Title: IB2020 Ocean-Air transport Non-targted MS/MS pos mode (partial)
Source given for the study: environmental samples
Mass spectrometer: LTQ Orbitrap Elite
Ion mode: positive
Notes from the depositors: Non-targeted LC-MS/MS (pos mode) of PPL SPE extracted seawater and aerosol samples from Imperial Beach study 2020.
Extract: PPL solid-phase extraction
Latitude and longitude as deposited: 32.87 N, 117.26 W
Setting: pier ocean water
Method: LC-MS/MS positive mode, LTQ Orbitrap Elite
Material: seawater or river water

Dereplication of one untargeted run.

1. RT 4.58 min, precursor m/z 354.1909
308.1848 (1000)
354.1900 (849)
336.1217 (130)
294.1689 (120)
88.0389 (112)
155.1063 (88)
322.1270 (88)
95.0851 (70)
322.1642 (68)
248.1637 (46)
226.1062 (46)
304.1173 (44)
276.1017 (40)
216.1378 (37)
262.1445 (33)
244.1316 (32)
Likely formula C18H27NO6 ([M+H]+, ion C18H28NO6+). Class: Carboxylic acids and derivatives.
Assigned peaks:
354.1900: C18H28NO6+ precursor
322.1642: C17H24NO5+ loss of CH4O
308.1848: C17H26NO4+ loss of CH2O2
294.1689: C16H24NO4+ loss of C2H4O2
248.1637: C15H22NO2+
226.1062: C11H16NO4+
155.1063: C9H15O2+
95.0851: C7H11+
88.0389: C3H6NO2+

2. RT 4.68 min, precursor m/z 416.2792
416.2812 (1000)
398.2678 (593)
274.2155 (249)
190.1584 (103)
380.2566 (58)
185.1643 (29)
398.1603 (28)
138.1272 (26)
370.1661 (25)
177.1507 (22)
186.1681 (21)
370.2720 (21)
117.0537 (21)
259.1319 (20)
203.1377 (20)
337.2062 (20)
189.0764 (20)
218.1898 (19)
Not annotated.

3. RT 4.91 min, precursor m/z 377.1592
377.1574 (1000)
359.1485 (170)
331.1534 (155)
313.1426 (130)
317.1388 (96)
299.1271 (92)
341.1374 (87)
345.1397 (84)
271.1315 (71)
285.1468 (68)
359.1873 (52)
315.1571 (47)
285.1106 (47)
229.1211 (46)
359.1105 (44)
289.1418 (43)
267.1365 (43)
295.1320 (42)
Likely formula C20H24O7 ([M+H]+, ion C20H25O7+).
Assigned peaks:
377.1574: C20H25O7+ precursor
359.1485: C20H23O6+ loss of H2O
341.1374: C20H21O5+ loss of 2 H2O
331.1534: C19H23O5+ loss of CH2O2
315.1571: C19H23O4+ loss of CH2O3
313.1426: C19H21O4+ loss of CH2O2 + H2O
299.1271: C18H19O4+ loss of C2H6O3
295.1320: C19H19O3+ loss of CH6O4
289.1418: C17H21O4+ loss of C3H4O3
285.1468: C18H21O3+ loss of C2H4O4
285.1106: C17H17O4+ loss of C3H8O3
271.1315: C17H19O3+
267.1365: C18H19O2+
229.1211: C15H17O2+

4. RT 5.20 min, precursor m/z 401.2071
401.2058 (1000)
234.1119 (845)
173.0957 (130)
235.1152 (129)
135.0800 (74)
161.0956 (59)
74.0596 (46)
Tentative composition C22H29N2O5+.
Assigned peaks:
401.2058: C22H29N2O5+ precursor
234.1119: C13H16NO3+
173.0957: C12H13O+
161.0956: C11H13O+
135.0800: C9H11O+
74.0596: C3H8NO+

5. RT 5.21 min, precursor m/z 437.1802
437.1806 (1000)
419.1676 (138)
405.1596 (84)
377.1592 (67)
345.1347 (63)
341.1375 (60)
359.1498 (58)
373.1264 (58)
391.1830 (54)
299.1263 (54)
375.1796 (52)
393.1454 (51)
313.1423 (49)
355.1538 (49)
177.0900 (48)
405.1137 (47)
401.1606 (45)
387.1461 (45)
The ion is C22H29O9+.
Chance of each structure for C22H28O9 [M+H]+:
holocanthone, CC(=O)OC1C(=O)OC2CC3C(C)=CC(=O)C(O)C3(C)C3C4(O)OCC23C1C(C)C4O, p=0.29
COC(=O)CC(C(=O)OC)C1(C)CCC2C(=O)OC(c3ccoc3)CC2C1C(=O)OC, p=0.07
COC(=O)C(CC(=O)O)C1(C)CCC2C(=O)OC(c3ccoc3)CC2(C)C1C(=O)OC, p=0.03
something else, p=0.61
Assigned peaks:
437.1806: C22H29O9+ precursor
419.1676: C22H27O8+ loss of H2O
377.1592: C20H25O7+ loss of C2H4O2
375.1796: C21H27O6+ loss of CH2O3
373.1264: C20H21O7+ loss of C2H8O2
355.1538: C21H23O5+ loss of CH6O4
341.1375: C20H21O5+ loss of C2H8O4
313.1423: C19H21O4+
299.1263: C18H19O4+
177.0900: C11H13O2+

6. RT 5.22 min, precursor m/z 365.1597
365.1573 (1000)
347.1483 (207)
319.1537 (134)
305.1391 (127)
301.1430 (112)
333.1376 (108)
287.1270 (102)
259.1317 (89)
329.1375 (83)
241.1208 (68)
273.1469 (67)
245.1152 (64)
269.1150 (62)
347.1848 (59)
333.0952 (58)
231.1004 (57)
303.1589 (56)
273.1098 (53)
Likely formula C19H24O7 ([M+H]+, ion C19H25O7+).
Assigned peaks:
365.1573: C19H25O7+ precursor
347.1483: C19H23O6+ loss of H2O
329.1375: C19H21O5+ loss of 2 H2O
319.1537: C18H23O5+ loss of CH2O2
303.1589: C18H23O4+ loss of CH2O3
301.1430: C18H21O4+ loss of CH2O2 + H2O
287.1270: C17H19O4+ loss of C2H6O3
273.1469: C17H21O3+ loss of C2H4O4
259.1317: C16H19O3+
241.1208: C16H17O2+
231.1004: C14H15O3+

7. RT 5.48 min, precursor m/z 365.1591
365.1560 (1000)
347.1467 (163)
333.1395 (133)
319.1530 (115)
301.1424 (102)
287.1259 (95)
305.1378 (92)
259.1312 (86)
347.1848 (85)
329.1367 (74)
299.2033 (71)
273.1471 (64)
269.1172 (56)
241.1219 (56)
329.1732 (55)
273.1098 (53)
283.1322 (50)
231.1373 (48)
Likely formula C19H24O7 ([M+H]+, ion C19H25O7+).
Assigned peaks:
365.1560: C19H25O7+ precursor
347.1467: C19H23O6+ loss of H2O
329.1367: C19H21O5+ loss of 2 H2O
319.1530: C18H23O5+ loss of CH2O2
305.1378: C17H21O5+ loss of C2H4O2
301.1424: C18H21O4+ loss of CH2O2 + H2O
287.1259: C17H19O4+ loss of C2H6O3
283.1322: C18H19O3+ loss of CH6O4
273.1471: C17H21O3+ loss of C2H4O4
269.1172: C17H17O3+ loss of C2H8O4
259.1312: C16H19O3+
241.1219: C16H17O2+
231.1373: C15H19O2+

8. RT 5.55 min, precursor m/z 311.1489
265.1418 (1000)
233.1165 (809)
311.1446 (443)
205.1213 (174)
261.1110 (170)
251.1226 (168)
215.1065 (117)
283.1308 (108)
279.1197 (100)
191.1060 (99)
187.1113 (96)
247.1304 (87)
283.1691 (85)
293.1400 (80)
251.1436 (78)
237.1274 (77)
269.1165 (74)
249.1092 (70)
Likely formula C16H22O6 ([M+H]+, ion C16H23O6+).
Assigned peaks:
311.1446: C16H23O6+ precursor
265.1418: C15H21O4+ loss of CH2O2
261.1110: C15H17O4+ loss of CH6O2
233.1165: C14H17O3+ loss of C2H6O3
215.1065: C14H15O2+ loss of C2H8O4
205.1213: C13H17O2+
191.1060: C12H15O2+
187.1113: C13H15O+

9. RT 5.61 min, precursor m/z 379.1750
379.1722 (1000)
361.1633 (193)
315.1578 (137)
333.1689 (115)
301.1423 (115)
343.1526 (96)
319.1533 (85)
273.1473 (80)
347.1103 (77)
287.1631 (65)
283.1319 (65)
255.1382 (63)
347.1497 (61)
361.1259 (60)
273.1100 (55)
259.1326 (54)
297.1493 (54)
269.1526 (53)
Likely formula C20H26O7 ([M+H]+, ion C20H27O7+).
Assigned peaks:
379.1722: C20H27O7+ precursor
361.1633: C20H25O6+ loss of H2O
343.1526: C20H23O5+ loss of 2 H2O
333.1689: C19H25O5+ loss of CH2O2
319.1533: C18H23O5+ loss of C2H4O2
315.1578: C19H23O4+ loss of CH2O2 + H2O
301.1423: C18H21O4+ loss of C2H6O3
287.1631: C18H23O3+ loss of C2H4O4
283.1319: C18H19O3+ loss of C2H8O4
273.1473: C17H21O3+
269.1526: C18H21O2+
259.1326: C16H19O3+

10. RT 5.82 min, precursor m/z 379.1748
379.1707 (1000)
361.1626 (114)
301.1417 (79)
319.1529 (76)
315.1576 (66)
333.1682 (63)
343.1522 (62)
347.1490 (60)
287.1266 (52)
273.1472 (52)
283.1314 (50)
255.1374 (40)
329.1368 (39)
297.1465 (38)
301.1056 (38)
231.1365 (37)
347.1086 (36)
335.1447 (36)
Not annotated.

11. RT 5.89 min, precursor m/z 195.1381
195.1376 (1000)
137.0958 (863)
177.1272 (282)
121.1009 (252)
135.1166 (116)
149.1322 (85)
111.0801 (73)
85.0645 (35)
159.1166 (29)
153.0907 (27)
The ion is C12H19O2+.
Assigned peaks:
195.1376: C12H19O2+ precursor
177.1272: C12H17O+ loss of H2O
149.1322: C11H17+ loss of CH2O2
137.0958: C9H13O+ loss of C3H6O
135.1166: C10H15+ loss of C2H4O2
121.1009: C9H13+ loss of C3H6O2
111.0801: C7H11O+ loss of C5H8O
85.0645: C5H9O+

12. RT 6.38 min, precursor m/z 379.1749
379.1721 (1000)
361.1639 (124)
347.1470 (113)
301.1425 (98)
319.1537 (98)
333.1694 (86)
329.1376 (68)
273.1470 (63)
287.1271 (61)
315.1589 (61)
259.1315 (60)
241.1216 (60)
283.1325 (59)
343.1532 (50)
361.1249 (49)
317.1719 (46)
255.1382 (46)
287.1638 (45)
Likely formula C20H26O7 ([M+H]+, ion C20H27O7+).
Assigned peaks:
379.1721: C20H27O7+ precursor
361.1639: C20H25O6+ loss of H2O
347.1470: C19H23O6+ loss of CH4O
343.1532: C20H23O5+ loss of 2 H2O
333.1694: C19H25O5+ loss of CH2O2
329.1376: C19H21O5+ loss of CH6O2
319.1537: C18H23O5+ loss of C2H4O2
301.1425: C18H21O4+ loss of C2H6O3
287.1638: C18H23O3+ loss of C2H4O4
287.1271: C17H19O4+ loss of C3H8O3
283.1325: C18H19O3+ loss of C2H8O4
273.1470: C17H21O3+
259.1315: C16H19O3+
241.1216: C16H17O2+

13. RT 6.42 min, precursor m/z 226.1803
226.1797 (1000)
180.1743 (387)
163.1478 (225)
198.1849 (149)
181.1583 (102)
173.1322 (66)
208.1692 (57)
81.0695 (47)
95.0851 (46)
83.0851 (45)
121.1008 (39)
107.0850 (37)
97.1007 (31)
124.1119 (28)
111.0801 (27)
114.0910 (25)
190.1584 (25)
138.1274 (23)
The ion is C13H24NO2+.
Assigned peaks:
226.1797: C13H24NO2+ precursor
208.1692: C13H22NO+ loss of H2O
198.1849: C12H24NO+ loss of CO
190.1584: C13H20N+ loss of 2 H2O
181.1583: C12H21O+ loss of CH3NO
180.1743: C12H22N+ loss of CH2O2
173.1322: C13H17+ loss of 2 H2O + NH3
163.1478: C12H19+ loss of CH5NO2
138.1274: C9H16N+ loss of C4H8O2
124.1119: C8H14N+
121.1008: C9H13+
114.0910: C6H12NO+
111.0801: C7H11O+
107.0850: C8H11+
97.1007: C7H13+
95.0851: C7H11+
83.0851: C6H11+
81.0695: C6H9+

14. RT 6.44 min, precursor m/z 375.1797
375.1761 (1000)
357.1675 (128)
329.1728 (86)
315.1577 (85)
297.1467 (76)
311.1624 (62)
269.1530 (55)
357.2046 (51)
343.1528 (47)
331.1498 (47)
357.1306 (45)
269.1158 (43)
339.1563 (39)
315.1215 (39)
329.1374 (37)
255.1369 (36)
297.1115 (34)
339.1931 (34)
Unknown.

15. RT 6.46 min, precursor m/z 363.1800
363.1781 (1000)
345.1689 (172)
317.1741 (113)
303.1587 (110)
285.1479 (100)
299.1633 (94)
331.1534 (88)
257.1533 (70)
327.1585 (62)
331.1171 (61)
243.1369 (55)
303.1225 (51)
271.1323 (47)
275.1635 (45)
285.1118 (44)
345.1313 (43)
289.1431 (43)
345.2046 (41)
Likely formula C20H26O6 ([M+H]+, ion C20H27O6+).
Assigned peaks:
363.1781: C20H27O6+ precursor
345.1689: C20H25O5+ loss of H2O
331.1534: C19H23O5+ loss of CH4O
327.1585: C20H23O4+ loss of 2 H2O
317.1741: C19H25O4+ loss of CH2O2
303.1587: C18H23O4+ loss of C2H4O2
303.1225: C17H19O5+ loss of C3H8O
299.1633: C19H23O3+ loss of CH2O2 + H2O
289.1431: C17H21O4+ loss of C3H6O2
285.1479: C18H21O3+ loss of C2H6O3
285.1118: C17H17O4+ loss of C3H10O2
275.1635: C17H23O3+ loss of C3H4O3
271.1323: C17H19O3+ loss of C3H8O3
257.1533: C17H21O2+
243.1369: C16H19O2+

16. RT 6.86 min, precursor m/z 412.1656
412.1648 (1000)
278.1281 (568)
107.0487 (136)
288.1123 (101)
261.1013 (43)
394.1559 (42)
[M+H]+, C25H21N3O3, c1(Cc2nc(-c3ccc(O)cc3)cnc2NC(=O)Cc2ccc(O)cc2)ccccc1, Coelenteramide [level 2].
Assigned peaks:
412.1648: C25H22N3O3+ precursor
288.1123: C18H14N3O+
278.1281: C17H16N3O+ (*Nc1ncc(-c2ccc(O)cc2)nc1Cc1ccccc1)
261.1013: C17H13N2O+ (*c1ncc(-c2ccc(O)cc2)nc1Cc1ccccc1)
107.0487: C7H7O+ hydroxybenzyl

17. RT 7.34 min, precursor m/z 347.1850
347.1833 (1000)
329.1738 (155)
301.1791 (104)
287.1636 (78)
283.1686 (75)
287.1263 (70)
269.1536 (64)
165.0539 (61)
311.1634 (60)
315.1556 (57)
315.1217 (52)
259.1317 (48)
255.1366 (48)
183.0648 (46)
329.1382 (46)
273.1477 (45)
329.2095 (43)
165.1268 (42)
The ion is C20H27O5+.
Assigned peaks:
347.1833: C20H27O5+ precursor
329.1738: C20H25O4+ loss of H2O
311.1634: C20H23O3+ loss of 2 H2O
301.1791: C19H25O3+ loss of CH2O2
287.1636: C18H23O3+ loss of C2H4O2
287.1263: C17H19O4+ loss of C3H8O
283.1686: C19H23O2+ loss of CH2O2 + H2O
273.1477: C17H21O3+ loss of C3H6O2
259.1317: C16H19O3+ loss of C4H8O2
255.1366: C17H19O2+ loss of C3H8O3
183.0648: C9H11O4+
165.1268: C11H17O+
165.0539: C9H9O3+

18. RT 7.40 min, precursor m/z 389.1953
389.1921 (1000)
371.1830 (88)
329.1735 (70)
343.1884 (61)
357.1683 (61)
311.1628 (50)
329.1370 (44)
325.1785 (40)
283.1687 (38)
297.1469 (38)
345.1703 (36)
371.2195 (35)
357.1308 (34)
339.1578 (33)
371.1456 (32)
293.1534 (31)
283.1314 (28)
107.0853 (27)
The ion is C22H29O6+.
Assigned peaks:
389.1921: C22H29O6+ precursor
371.1830: C22H27O5+ loss of H2O
357.1683: C21H25O5+ loss of CH4O
343.1884: C21H27O4+ loss of CH2O2
339.1578: C21H23O4+ loss of CH6O2
329.1735: C20H25O4+ loss of C2H4O2
329.1370: C19H21O5+ loss of C3H8O
325.1785: C21H25O3+ loss of CH2O2 + H2O
311.1628: C20H23O3+ loss of C2H6O3
297.1469: C19H21O3+ loss of C3H8O3
293.1534: C20H21O2+ loss of C2H8O4
283.1687: C19H23O2+
283.1314: C18H19O3+
107.0853: C8H11+

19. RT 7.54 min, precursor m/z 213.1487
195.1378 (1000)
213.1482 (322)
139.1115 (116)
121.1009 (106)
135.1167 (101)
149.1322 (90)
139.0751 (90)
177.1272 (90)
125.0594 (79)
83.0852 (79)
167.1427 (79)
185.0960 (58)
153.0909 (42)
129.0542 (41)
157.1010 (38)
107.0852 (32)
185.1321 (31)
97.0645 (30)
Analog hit: Loliolide | CC1(C)CC(O)CC2(C)OC(=O)C=C12 | [M+H]+ | delta +16.0313 | +CH4. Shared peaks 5, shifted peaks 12. So [M+H]+ of C12H20O3. The formula is firmer than the structure.
Assigned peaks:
213.1482: C12H21O3+ precursor
195.1378: C12H19O2+ loss of H2O
177.1272: C12H17O+ loss of 2 H2O
167.1427: C11H19O+ loss of CH2O2
153.0909: C9H13O2+ loss of C3H8O
149.1322: C11H17+ loss of CH2O2 + H2O
139.1115: C9H15O+ loss of C3H6O2
139.0751: C8H11O2+ loss of C4H10O
135.1167: C10H15+ loss of C2H6O3
121.1009: C9H13+ loss of C3H8O3
107.0852: C8H11+

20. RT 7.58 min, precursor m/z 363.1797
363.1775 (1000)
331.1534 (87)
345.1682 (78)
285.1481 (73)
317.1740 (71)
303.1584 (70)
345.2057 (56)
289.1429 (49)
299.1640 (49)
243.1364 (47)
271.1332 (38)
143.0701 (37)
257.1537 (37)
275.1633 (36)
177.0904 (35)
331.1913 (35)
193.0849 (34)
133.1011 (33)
Likely formula C20H26O6 ([M+H]+, ion C20H27O6+).
Assigned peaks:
363.1775: C20H27O6+ precursor
345.1682: C20H25O5+ loss of H2O
331.1534: C19H23O5+ loss of CH4O
317.1740: C19H25O4+ loss of CH2O2
303.1584: C18H23O4+ loss of C2H4O2
299.1640: C19H23O3+ loss of CH2O2 + H2O
289.1429: C17H21O4+ loss of C3H6O2
285.1481: C18H21O3+ loss of C2H6O3
275.1633: C17H23O3+ loss of C3H4O3
243.1364: C16H19O2+
193.0849: C11H13O3+
177.0904: C11H13O2+
143.0701: C7H11O3+
133.1011: C10H13+

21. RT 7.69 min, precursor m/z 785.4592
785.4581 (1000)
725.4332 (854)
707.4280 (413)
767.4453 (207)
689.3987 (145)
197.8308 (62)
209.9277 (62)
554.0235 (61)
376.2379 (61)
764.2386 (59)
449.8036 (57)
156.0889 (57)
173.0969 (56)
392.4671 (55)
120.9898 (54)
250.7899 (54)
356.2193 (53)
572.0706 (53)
No confident match or formula.

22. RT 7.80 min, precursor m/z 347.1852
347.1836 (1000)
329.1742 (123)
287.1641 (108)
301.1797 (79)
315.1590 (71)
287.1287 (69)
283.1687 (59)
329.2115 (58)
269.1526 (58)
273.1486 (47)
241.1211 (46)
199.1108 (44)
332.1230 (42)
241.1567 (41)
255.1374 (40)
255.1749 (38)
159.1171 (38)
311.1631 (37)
The ion is C20H27O5+.
Chance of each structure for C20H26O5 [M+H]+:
gibberellin A4 methyl ester, C=C1CC23CC1CCC2C12CCC(O)C(C)(C(=O)O1)C2C3C(=O)OC, p=0.14
something else, p=0.86
Assigned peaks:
347.1836: C20H27O5+ precursor
329.1742: C20H25O4+ loss of H2O
311.1631: C20H23O3+ loss of 2 H2O
283.1687: C19H23O2+ loss of CH2O2 + H2O
269.1526: C18H21O2+ loss of C2H6O3
255.1374: C17H19O2+ loss of C3H8O3
241.1211: C16H17O2+
199.1108: C14H15O+
159.1171: C12H15+

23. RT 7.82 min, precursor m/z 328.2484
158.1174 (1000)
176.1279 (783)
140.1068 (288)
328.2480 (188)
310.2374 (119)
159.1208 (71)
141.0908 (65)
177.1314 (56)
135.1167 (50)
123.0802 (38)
[M+H]+ of C18H33NO4; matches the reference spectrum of CC(C)CC1NC(=O)CCCCCCCC(C)OC(=O)CC1O.
Assigned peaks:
328.2480: C18H34NO4+ precursor
310.2374: C18H32NO3+ loss of H2O
176.1279: C8H18NO3+
158.1174: C8H16NO2+
140.1068: C8H14NO+
135.1167: C10H15+
123.0802: C8H11O+

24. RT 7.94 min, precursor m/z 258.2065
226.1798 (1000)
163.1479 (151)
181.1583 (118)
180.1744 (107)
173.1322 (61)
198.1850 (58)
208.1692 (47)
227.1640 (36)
Likely formula C14H27NO3 ([M+H]+, ion C14H28NO3+).
Chance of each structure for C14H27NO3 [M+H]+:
COC(=O)CCCCCCCCCCCC(N)=O (in silico), p=0.09
14-amino-14-oxotetradecanoic acid, NC(=O)CCCCCCCCCCCCC(=O)O (in silico), p=0.03
something else, p=0.88
Assigned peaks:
226.1798: C13H24NO2+ loss of CH4O
208.1692: C13H22NO+ loss of CH6O2
198.1850: C12H24NO+ loss of C2H4O2
181.1583: C12H21O+ loss of C2H7NO2
180.1744: C12H22N+ loss of C2H6O3
173.1322: C13H17+ loss of CH11NO3
163.1479: C12H19+ loss of C2H9NO3

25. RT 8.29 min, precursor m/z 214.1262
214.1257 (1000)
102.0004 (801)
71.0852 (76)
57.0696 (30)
C11H19NOS, seen as [M+H]+; assigned to Octhilinone, CCCCCCCCn1sccc1=O.
Chance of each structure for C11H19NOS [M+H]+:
Octhilinone, CCCCCCCCn1sccc1=O, p=0.97
something else, p=0.03
Assigned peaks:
214.1257: C11H20NOS+ precursor
102.0004: C3H4NOS+
71.0852: C5H11+ (*CCCCC)

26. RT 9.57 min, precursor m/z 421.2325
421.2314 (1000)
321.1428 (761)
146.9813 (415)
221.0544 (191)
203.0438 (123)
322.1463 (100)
The ion is C18H39NaO7P+.
Assigned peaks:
421.2314: C18H39NaO7P+ precursor
321.1428: C12H27NaO6P+
221.0544: C6H15NaO5P+
203.0438: C6H13NaO4P+
146.9813: C2H5NaO4P+

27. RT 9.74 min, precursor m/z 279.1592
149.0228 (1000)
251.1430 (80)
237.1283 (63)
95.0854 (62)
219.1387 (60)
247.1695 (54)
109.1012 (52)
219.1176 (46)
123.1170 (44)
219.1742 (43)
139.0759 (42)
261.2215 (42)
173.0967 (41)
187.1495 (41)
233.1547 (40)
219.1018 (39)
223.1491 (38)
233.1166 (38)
Likely formula C16H22O4 ([M+H]+, ion C16H23O4+). Class: Benzene and substituted derivatives.
Chance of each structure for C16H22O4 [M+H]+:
Octyl hydrogen phthalate, CCCCCCCCOC(=O)c1ccccc1C(=O)O, p=0.23
Dibutyl phthalate, CCCCOC(=O)c1ccccc1C(=O)OCCCC, p=0.11
Diisobutyl phthalate, CC(C)COC(=O)c1ccccc1C(=O)OCC(C)C, p=0.06
1-O-butyl 2-O-tert-butyl benzene-1,2-dicarboxylate, CCCCOC(=O)c1ccccc1C(=O)OC(C)(C)C, p=0.05
something else, p=0.55
Assigned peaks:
149.0228: C8H5O3+
123.1170: C9H15+
109.1012: C8H13+
95.0854: C7H11+

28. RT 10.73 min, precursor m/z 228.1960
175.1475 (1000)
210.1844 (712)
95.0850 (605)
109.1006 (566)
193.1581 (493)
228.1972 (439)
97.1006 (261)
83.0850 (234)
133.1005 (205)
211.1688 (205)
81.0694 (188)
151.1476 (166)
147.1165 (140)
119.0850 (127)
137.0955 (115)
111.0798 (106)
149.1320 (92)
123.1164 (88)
The ion is C13H26NO2+.
Assigned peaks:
228.1972: C13H26NO2+ precursor
211.1688: C13H23O2+ loss of NH3
210.1844: C13H24NO+ loss of H2O
193.1581: C13H21O+ loss of H2O + NH3
175.1475: C13H19+ loss of 2 H2O + NH3
151.1476: C11H19+ loss of C2H7NO2
149.1320: C11H17+ loss of C2H9NO2
147.1165: C11H15+ loss of C2H11NO2
133.1005: C10H13+ loss of C3H13NO2
123.1164: C9H15+
119.0850: C9H11+
111.0798: C7H11O+
109.1006: C8H13+
97.1006: C7H13+
95.0850: C7H11+
83.0850: C6H11+
81.0694: C6H9+

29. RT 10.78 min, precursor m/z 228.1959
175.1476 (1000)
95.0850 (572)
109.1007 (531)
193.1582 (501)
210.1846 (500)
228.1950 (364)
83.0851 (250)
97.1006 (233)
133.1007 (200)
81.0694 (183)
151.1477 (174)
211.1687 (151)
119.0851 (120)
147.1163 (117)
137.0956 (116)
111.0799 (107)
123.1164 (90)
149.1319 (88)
The ion is C13H26NO2+.
Assigned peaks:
228.1950: C13H26NO2+ precursor
211.1687: C13H23O2+ loss of NH3
210.1846: C13H24NO+ loss of H2O
193.1582: C13H21O+ loss of H2O + NH3
175.1476: C13H19+ loss of 2 H2O + NH3
151.1477: C11H19+ loss of C2H7NO2
149.1319: C11H17+ loss of C2H9NO2
147.1163: C11H15+ loss of C2H11NO2
133.1007: C10H13+ loss of C3H13NO2
123.1164: C9H15+
119.0851: C9H11+
111.0799: C7H11O+
109.1007: C8H13+
97.1006: C7H13+
95.0850: C7H11+
83.0851: C6H11+
81.0694: C6H9+
